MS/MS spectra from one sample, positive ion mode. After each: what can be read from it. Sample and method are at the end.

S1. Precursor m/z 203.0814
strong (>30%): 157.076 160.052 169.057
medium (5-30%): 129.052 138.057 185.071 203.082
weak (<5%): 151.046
The ion is C11H11N2O2+. tR 138 s.
Peak assignments: 157.076 C10H9N2+; 160.052 C10H8O2+•; 185.071 C11H9N2O+; 203.082 C11H11N2O2+ (precursor)

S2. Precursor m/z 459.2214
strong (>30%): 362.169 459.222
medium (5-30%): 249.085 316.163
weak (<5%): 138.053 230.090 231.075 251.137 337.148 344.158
Likely formula C21H32N4O6 ([M+Na]+, ion C21H32N4NaO6+). This ion alone may not settle the call. tR 140 s.
Peak assignments: 138.053 C5H9NNaO2+; 230.090 C10H13N3NaO2+; 231.075 C10H12N2NaO3+; 249.085 C10H14N2NaO4+; 251.137 C11H20N2NaO3+; 316.163 C15H23N3NaO3+; 337.148 C13H22N4NaO5+; 344.158 C16H23N3NaO4+; 362.169 C16H25N3NaO5+; 459.222 C21H32N4NaO6+ (precursor)

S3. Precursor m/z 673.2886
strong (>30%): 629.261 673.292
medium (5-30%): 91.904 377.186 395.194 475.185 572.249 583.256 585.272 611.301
Not annotated. tR 137 s.

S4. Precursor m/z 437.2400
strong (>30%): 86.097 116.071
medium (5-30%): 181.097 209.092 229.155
Likely formula C21H32N4O6 ([M+H]+, ion C21H33N4O6+). Likely class: Polypeptides. tR 139 s.
Structure candidates for C21H32N4O6 [M+H]+, most likely first: CC(C)CC(NC(=O)C1CCCN1C(=O)C1CCC(=O)N1)C(=O)N1CCCC1C(=O)O (in silico) (16%); CCC(C)C(NC(=O)C1CCCN1C(=O)C1CCC(=O)N1)C(=O)N1CCCC1C(=O)O (in silico) (4%); none of these (80%)
Peak assignments: 86.097 C5H12N+; 116.071 C5H10NO2+; 181.097 C9H13N2O2+; 209.092 C10H13N2O3+; 229.155 C11H21N2O3+

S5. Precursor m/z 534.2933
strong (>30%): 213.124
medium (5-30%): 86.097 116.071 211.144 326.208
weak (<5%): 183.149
Likely formula C26H39N5O7 ([M+H]+, ion C26H40N5O7+). tR 139 s.
Peak assignments: 86.097 C5H12N+; 116.071 C5H10NO2+; 183.149 C10H19N2O+; 211.144 C11H19N2O2+; 213.124 C10H17N2O3+; 326.208 C16H28N3O4+

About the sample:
Source: Bacillus subtilis
Instrument: Q Exactive
Title: Bacillus-Fungus interaction IV
